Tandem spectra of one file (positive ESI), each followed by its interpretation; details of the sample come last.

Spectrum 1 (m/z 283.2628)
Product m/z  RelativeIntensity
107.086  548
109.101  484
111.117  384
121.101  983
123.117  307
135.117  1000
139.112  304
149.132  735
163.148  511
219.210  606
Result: [M+H]+ of C18H34O2. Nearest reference: FA 18:1; the fit is partial. Observed at 6.6 min.
Peaks:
- m/z 107.086 C8H11+
- m/z 109.101 C8H13+
- m/z 111.117 C8H15+
- m/z 121.101 C9H13+
- m/z 123.117 C9H15+
- m/z 135.117 C10H15+
- m/z 139.112 C9H15O+
- m/z 149.132 C11H17+
- m/z 219.210 C16H27+

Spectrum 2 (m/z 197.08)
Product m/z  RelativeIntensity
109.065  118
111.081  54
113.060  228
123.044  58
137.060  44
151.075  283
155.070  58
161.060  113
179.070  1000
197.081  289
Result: Tentative: Xanthoxylin (C10H12O4, [M+H]+), COc1cc(O)c(C(C)=O)c(OC)c1, or a close isomer. The isomer Divaric acid (CCCc1cc(O)cc(O)c1C(=O)O) fits about as well. Compound class: Organic oxygen compounds > Organooxygen compounds. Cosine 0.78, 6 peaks. Observed at 2.5 min.
Peaks:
- m/z 109.065 C7H9O+
- m/z 137.060 C8H9O2+
- m/z 151.075 C9H11O2+
- m/z 155.070 C8H11O3+
- m/z 179.070 C10H11O3+
- m/z 197.081 C10H13O4+ (precursor)

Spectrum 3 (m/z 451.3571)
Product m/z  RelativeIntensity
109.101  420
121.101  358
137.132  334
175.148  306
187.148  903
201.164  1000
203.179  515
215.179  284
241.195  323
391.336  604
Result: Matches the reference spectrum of methyl betulonate. Formula C31H48O3, ion [M+H-H2O]+, structure CC12CCC3C(C)(C)C(=O)CCC3(C)C1CCC1C3C(C(=C)C)CCC3(C(=O)OC)CCC12C. Observed at 7.3 min.
Peaks:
- m/z 109.101 C8H13+
- m/z 121.101 C9H13+
- m/z 137.132 C10H17+
- m/z 175.148 C13H19+
- m/z 187.148 C14H19+
- m/z 201.164 C15H21+
- m/z 203.179 C15H23+
- m/z 215.179 C16H23+
- m/z 241.195 C18H25+
- m/z 391.336 C29H43+

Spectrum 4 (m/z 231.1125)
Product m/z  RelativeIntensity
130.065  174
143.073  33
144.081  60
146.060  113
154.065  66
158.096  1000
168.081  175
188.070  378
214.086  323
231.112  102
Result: [M+H]+ of Tetrahydroharman-3-carboxylic acid (C13H14N2O2); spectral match. CC1NC(C(=O)O)Cc2c1[nH]c1ccccc21. Observed at 1.3 min.
Peaks:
- m/z 130.065 C9H8N+ indolylmethyl (quinolinium)
- m/z 144.081 C10H10N+
- m/z 146.060 C9H8NO+
- m/z 154.065 C11H8N+
- m/z 158.096 C11H12N+
- m/z 168.081 C12H10N+
- m/z 188.070 C11H10NO2+
- m/z 214.086 C13H12NO2+
- m/z 231.112 C13H15N2O2+ (precursor)

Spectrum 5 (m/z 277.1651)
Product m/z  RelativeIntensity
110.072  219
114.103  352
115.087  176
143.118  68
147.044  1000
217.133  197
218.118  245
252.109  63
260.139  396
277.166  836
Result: Tentative: Coumaroyl agmatine (C14H20N4O2, [M+H]+), NC(N)=NCCCCNC(=O)C=Cc1ccc(O)cc1, or a close isomer. Class: Phenylpropanoids and polyketides > Cinnamic acids and derivatives. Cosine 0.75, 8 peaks. Observed at 0.9 min.
Peaks:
- m/z 114.103 C5H12N3+
- m/z 115.087 C5H11N2O+
- m/z 147.044 C9H7O2+
- m/z 217.133 C13H17N2O+
- m/z 218.118 C13H16NO2+
- m/z 260.139 C14H18N3O2+
- m/z 277.166 C14H21N4O2+ (precursor)

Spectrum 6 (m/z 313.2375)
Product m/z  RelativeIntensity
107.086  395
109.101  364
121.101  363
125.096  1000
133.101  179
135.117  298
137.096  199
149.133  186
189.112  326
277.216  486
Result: Not annotated. Observed at 4.3 min.

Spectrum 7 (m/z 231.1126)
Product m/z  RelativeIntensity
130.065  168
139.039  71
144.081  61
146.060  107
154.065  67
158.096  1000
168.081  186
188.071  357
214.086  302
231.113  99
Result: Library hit: Tetrahydroharman-3-carboxylic acid; C13H14N2O2; [M+H]+; CC1NC(C(=O)O)Cc2c1[nH]c1ccccc21. Observed at 0.7 min.
Peaks:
- m/z 130.065 C9H8N+ indolylmethyl (quinolinium)
- m/z 144.081 C10H10N+
- m/z 146.060 C9H8NO+
- m/z 154.065 C11H8N+
- m/z 158.096 C11H12N+
- m/z 168.081 C12H10N+
- m/z 188.071 C11H10NO2+
- m/z 214.086 C13H12NO2+
- m/z 231.113 C13H15N2O2+ (precursor)

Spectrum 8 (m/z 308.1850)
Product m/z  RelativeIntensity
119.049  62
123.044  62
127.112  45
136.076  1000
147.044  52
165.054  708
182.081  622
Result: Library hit: Tyr-C8:0; C17H25NO4; [M+H]+; CCCCCCCC(=O)NC(Cc1ccc(O)cc1)C(=O)O. Compound class: Carboxylic acids and derivatives. Observed at 3.8 min.
Peaks:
- m/z 119.049 C8H7O+
- m/z 123.044 C7H7O2+
- m/z 127.112 C8H15O+ (piece *C(=O)CCCCCCC)
- m/z 136.076 C8H10NO+ tyrosine immonium
- m/z 147.044 C9H7O2+
- m/z 165.054 C9H9O3+ (piece *C(Cc1ccc(O)cc1)C(=O)O)
- m/z 182.081 C9H12NO3+ (piece *NC(Cc1ccc(O)cc1)C(=O)O)

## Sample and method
Organisms in the study include: Homo sapiens, Felis catus
Mass spectrometer: qExactive
Preparation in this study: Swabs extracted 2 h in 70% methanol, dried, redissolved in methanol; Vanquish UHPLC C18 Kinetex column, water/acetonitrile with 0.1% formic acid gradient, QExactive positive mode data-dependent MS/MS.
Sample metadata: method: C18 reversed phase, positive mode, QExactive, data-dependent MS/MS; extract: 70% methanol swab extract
Title: Fermentation Festival Samples GNPS
Tags: Fermentation
Repository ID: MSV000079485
